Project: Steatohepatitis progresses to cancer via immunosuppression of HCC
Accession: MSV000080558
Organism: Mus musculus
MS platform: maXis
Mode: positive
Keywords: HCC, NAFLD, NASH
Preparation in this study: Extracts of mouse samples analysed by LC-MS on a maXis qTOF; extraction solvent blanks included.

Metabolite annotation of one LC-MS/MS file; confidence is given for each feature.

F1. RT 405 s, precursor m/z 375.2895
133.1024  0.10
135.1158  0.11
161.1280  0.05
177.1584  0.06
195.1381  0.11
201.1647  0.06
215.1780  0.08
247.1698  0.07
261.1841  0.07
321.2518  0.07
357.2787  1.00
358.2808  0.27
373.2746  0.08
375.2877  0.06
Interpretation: Composition C24H39O3+; not identified further. Likely class: Steroids and steroid derivatives. Confidence 1.00.
Peak assignments: 375.2877 = C24H39O3+ (precursor); 357.2787 = C24H37O2+; 261.1841 = C17H25O2+; 215.1780 = C16H23+; 135.1158 = C10H15+

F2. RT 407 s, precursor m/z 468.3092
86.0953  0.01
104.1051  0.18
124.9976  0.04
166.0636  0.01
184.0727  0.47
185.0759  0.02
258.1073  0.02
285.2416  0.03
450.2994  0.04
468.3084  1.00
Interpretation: Lipid: LPC 14:0 (C22H46NO7P, [M+H]+).
Peak assignments: 468.3084 = C22H47NO7P+ (precursor); 285.2416 = C17H33O3+; 184.0727 = C5H15NO4P+

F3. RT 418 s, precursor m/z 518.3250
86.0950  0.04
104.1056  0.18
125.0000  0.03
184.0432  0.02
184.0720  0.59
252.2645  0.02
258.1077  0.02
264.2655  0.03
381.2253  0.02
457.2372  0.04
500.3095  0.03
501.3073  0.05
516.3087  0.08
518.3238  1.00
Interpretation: LPC 18:3, C26H48NO7P, [M+H]+; lysophosphatidylcholine by its class-specific fragments.
Peak assignments: 518.3238 = C26H49NO7P+ (precursor); 500.3095 = C26H47NO6P+; 184.0720 = C5H15NO4P+; 125.0000 = C2H6O4P+; 104.1056 = C5H14NO+

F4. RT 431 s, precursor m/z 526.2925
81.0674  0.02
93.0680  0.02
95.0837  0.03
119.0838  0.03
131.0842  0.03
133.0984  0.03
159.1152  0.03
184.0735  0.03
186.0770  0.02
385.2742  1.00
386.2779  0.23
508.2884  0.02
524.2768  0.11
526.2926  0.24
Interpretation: [M+H]+ of LPE 22:6, C27H44NO7P (rule-based lipid annotation). The chain is known only by its carbons and double bonds.

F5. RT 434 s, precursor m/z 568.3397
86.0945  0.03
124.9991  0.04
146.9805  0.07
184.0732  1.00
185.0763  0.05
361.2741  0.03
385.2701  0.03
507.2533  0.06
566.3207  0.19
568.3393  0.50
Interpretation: Composition C30H51NO7P+; not identified further. Likely class: Glycerophospholipids. Confidence 0.99.
Peak assignments: 568.3393 = C30H51NO7P+ (precursor); 184.0732 = C5H15NO4P+; 124.9991 = C2H6O4P+

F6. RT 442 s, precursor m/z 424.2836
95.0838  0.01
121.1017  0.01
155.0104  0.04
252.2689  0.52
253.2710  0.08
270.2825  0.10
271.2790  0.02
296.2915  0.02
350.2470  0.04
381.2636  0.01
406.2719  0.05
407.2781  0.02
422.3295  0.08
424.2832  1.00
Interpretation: No annotation.

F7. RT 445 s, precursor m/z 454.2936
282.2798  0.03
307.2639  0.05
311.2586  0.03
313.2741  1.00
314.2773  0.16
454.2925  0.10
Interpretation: lysophosphatidylethanolamine; LPE 16:0; C21H44NO7P; [M+H]+.

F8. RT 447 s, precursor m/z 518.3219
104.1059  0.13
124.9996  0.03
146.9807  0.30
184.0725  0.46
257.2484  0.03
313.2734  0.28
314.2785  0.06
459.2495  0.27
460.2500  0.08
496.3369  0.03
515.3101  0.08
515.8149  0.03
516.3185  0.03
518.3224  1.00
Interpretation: Composition C24H50NNaO7P+; not identified further. Likely class: Glycerophospholipids. Confidence 1.00.
Peak assignments: 518.3224 = C24H50NNaO7P+ (precursor); 313.2734 = C19H37O3+; 146.9807 = C2H5NaO4P+; 104.1059 = C5H14NO+

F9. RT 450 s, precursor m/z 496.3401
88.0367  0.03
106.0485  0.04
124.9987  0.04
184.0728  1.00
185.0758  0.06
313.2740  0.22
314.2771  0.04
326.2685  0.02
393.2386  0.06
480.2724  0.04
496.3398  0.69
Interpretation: Composition C24H51NO7P+; not identified further. Likely class: Glycerophospholipids. Confidence 1.00.
Peak assignments: 496.3398 = C24H51NO7P+ (precursor); 393.2386 = C19H38O6P+; 313.2740 = C22H35N+•; 184.0728 = C5H15NO4P+; 124.9987 = C2H6O4P+; 106.0485 = C3H8NO3+

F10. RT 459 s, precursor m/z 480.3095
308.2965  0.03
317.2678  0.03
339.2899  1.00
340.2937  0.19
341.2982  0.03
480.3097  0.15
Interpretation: lysophosphatidylethanolamine; LPE 18:1; C23H46NO7P; [M+H]+.

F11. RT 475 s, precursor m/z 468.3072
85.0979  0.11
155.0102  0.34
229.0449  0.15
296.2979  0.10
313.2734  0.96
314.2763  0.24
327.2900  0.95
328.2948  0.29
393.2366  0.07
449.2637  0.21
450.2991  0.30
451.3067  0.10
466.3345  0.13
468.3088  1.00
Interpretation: Fragments are those of a lysophosphatidylethanolamine. Mass fits LPE 17:0, C22H46NO7P, as [M+H]+.
Peak assignments: 468.3088 = C22H47NO7P+ (precursor); 393.2366 = C19H38O6P+; 313.2734 = C19H37O3+; 155.0102 = C3H8O5P+

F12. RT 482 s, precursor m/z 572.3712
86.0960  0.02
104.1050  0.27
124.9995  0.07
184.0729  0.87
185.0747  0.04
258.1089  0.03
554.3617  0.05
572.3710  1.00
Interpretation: C30H54NO7P, seen as [M+H]+: LPC 22:4. Belongs to lysophosphatidylcholine.
Peak assignments: 572.3710 = C30H55NO7P+ (precursor); 258.1089 = C8H21NO6P+; 184.0729 = C5H15NO4P+; 124.9995 = C2H6O4P+

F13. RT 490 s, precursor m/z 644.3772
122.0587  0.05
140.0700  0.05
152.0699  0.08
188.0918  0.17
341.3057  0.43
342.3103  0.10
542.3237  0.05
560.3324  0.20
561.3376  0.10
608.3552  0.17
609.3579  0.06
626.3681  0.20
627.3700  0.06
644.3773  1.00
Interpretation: Likely formula C29H58NO12P ([M+H]+, ion C29H59NO12P+). Likely class: Glycerophospholipids. Confidence 0.93.
Possible structures for C29H58NO12P [M+H]+ (probability): CCCCCCCCCCCCCCCCCC(=O)OCC(O)COP(=O)(O)OCCNCC1(O)OCC(O)C(O)C1O, p=0.32; CCCCCCCCCCCCCCCCCC(=O)OC(CO)COP(=O)(O)OCCNCC1(O)OCC(O)C(O)C1O, p=0.17; other, p=0.51
Peak assignments: 644.3773 = C29H59NO12P+ (precursor); 608.3552 = C29H55NO10P+; 560.3324 = C28H51NO8P+; 542.3237 = C28H49NO7P+; 341.3057 = C24H39N+•; 188.0918 = C8H14NO4+; 152.0699 = C8H10NO2+; 140.0700 = C7H10NO2+; 122.0587 = C7H8NO+

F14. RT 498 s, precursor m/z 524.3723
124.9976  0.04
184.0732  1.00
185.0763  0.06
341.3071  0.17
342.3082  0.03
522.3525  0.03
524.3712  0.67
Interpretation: Composition C26H55NO7P+; not identified further. Likely class: Glycerophospholipids. Confidence 1.00.
Peak assignments: 524.3712 = C26H55NO7P+ (precursor); 341.3071 = C24H39N+•; 184.0732 = C5H15NO4P+

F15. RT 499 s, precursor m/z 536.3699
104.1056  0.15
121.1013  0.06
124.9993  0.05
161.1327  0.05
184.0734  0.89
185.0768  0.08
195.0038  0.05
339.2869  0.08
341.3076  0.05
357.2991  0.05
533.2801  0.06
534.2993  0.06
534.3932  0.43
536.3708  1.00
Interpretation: Fragments are those of a lysophosphatidylcholine. Mass fits LPC 19:1, C27H54NO7P, as [M+H]+.
Peak assignments: 536.3708 = C27H55NO7P+ (precursor); 357.2991 = C21H41O4+; 339.2869 = C21H39O3+; 195.0038 = C5H8O6P+; 184.0734 = C5H15NO4P+; 161.1327 = C12H17+; 124.9993 = C2H6O4P+; 121.1013 = C9H13+; 104.1056 = C5H14NO+

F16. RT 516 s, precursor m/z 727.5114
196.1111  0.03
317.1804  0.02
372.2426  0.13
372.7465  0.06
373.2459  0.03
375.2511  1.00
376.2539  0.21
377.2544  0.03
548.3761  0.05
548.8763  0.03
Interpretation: Composition C42H72NaO8+; not identified further. Confidence 0.96.
Peak assignments: 375.2511 = C23H35O4+; 372.2426 = C27H32O+•

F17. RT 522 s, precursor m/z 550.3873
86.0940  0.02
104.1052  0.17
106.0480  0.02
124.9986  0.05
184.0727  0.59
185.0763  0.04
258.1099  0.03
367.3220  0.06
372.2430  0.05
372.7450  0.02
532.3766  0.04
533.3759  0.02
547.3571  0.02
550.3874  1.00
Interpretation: Fragments are those of a lysophosphatidylcholine. Mass fits LPC 20:1, C28H56NO7P, as [M+H]+.
Peak assignments: 550.3874 = C28H57NO7P+ (precursor); 367.3220 = C26H41N+•; 258.1099 = C8H21NO6P+; 184.0727 = C5H15NO4P+; 124.9986 = C2H6O4P+

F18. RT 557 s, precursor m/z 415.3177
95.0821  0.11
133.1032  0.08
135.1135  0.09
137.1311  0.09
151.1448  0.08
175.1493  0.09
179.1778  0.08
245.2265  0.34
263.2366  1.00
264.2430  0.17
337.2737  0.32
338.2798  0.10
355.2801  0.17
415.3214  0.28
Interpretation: Unknown.

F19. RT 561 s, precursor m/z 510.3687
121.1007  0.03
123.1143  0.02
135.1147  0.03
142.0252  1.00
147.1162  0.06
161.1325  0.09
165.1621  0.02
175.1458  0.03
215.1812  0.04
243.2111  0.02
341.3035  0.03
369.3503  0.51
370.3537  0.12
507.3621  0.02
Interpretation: Level 3: C29H52NO4P | [M+H]+ | CC12CCC(OP(=O)(O)OCCN)CC1=CCC1C2CCC2(C)C(C(C)CCCC(C)C)CCC12 or isomer.
Peak assignments: 369.3503 = C27H45+; 165.1621 = C12H21+; 161.1325 = C12H17+; 147.1162 = C11H15+; 142.0252 = C2H9NO4P+; 121.1007 = C9H13+

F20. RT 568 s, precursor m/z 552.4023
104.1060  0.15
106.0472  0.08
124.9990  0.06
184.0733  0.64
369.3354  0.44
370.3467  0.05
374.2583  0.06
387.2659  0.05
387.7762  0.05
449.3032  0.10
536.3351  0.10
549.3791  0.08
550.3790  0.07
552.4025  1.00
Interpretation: [M+H]+ of LPC 20:0, C28H58NO7P (rule-based lipid annotation).
Peak assignments: 552.4025 = C28H59NO7P+ (precursor); 370.3467 = C26H44N+; 369.3354 = C23H45O3+; 184.0733 = C5H15NO4P+; 124.9990 = C2H6O4P+; 104.1060 = C5H14NO+

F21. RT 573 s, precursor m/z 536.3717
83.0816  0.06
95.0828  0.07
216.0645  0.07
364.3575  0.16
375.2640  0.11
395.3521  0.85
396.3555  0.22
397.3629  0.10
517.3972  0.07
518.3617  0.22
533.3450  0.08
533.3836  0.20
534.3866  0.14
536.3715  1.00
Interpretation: Fragments are those of a lysophosphatidylethanolamine. Mass fits LPE 22:1, C27H54NO7P, as [M+H]+.
Peak assignments: 536.3715 = C27H55NO7P+ (precursor); 375.2640 = C20H40O4P+

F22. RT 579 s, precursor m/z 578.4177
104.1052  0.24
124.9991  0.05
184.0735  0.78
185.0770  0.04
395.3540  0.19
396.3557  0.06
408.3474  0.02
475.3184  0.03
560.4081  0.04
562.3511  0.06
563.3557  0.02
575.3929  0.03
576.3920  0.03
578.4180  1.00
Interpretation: LPC 22:1, C30H60NO7P, [M+H]+; lysophosphatidylcholine by its class-specific fragments.
Peak assignments: 578.4180 = C30H61NO7P+ (precursor); 395.3540 = C28H45N+•; 124.9991 = C2H6O4P+

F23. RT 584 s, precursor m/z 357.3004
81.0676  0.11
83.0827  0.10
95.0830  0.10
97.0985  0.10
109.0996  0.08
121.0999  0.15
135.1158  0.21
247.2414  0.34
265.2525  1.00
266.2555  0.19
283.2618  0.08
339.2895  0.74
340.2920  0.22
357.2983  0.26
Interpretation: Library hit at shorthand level: MG 18:1 | C21H40O4 | [M+H]+. Belongs to monoacylglycerol.
Peak assignments: 357.2983 = C21H41O4+ (precursor); 283.2618 = C18H35O2+; 265.2525 = C18H33O+; 247.2414 = C18H31+; 135.1158 = C10H15+; 121.0999 = C9H13+

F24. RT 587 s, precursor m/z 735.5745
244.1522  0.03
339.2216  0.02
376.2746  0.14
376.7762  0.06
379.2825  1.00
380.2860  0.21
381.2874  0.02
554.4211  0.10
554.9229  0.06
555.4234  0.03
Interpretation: Composition C42H80NaO8+; not identified further. Likely class: Glycerolipids. Confidence 0.95.
Peak assignments: 379.2825 = C23H39O4+; 376.2746 = C27H36O+•

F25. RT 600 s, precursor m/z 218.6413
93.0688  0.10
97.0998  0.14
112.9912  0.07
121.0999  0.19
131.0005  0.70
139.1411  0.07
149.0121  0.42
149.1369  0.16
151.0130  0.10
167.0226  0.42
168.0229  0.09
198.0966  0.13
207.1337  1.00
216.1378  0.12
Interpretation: No annotation.

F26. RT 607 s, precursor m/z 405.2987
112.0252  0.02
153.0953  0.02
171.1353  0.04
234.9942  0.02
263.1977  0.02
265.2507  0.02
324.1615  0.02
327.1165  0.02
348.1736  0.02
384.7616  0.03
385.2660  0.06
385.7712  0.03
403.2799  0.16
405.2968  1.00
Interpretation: Unassigned.

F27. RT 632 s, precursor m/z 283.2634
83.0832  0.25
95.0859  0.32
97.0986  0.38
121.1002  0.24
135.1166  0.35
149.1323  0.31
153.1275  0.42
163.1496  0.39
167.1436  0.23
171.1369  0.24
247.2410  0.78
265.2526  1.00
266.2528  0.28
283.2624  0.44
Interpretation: Composition C18H35O2+; not identified further. Likely class: Fatty Acyls. Confidence 1.00.
Peak assignments: 283.2624 = C18H35O2+ (precursor); 265.2526 = C18H33O+; 247.2410 = C18H31+; 171.1369 = C10H19O2+; 153.1275 = C10H17O+; 149.1323 = C11H17+; 135.1166 = C10H15+; 121.1002 = C9H13+; 95.0859 = C7H11+

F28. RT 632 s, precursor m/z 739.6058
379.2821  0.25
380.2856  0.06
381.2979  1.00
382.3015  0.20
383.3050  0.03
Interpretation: Composition C42H84NaO8+; not identified further. Confidence 0.96.
Peak assignments: 381.2979 = C23H41O4+; 379.2821 = C23H39O4+

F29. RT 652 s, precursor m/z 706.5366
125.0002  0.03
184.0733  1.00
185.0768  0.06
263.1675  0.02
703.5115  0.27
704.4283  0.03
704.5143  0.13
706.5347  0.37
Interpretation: Lipid: PC 30:0 (C38H76NO8P, [M+H]+).
Peak assignments: 706.5347 = C38H77NO8P+ (precursor); 184.0733 = C5H15NO4P+

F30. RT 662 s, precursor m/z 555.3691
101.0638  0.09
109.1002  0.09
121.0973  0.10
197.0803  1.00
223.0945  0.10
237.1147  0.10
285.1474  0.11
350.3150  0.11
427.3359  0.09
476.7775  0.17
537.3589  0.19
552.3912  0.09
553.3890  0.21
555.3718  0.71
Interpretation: No annotation.

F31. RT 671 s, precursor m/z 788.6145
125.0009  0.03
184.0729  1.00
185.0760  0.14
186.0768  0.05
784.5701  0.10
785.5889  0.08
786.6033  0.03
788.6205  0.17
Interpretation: Lipid: PC 36:1 (C44H86NO8P, [M+H]+).
Peak assignments: 788.6205 = C44H87NO8P+ (precursor); 184.0729 = C5H15NO4P+

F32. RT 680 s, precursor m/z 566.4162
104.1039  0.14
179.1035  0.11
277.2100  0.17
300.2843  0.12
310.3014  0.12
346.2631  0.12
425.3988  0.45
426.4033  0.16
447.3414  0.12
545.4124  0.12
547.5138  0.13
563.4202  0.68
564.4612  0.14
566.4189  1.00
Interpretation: The ion is best explained as C29H61NO7P+.
Peak assignments: 566.4189 = C29H61NO7P+ (precursor); 425.3988 = C27H53O3+

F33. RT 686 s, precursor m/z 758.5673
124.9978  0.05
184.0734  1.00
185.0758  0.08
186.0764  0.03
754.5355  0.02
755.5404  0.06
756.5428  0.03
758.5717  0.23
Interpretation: [M+H]+ of PC 34:2, C42H80NO8P (rule-based lipid annotation).
Peak assignments: 758.5717 = C42H81NO8P+ (precursor); 184.0734 = C5H15NO4P+
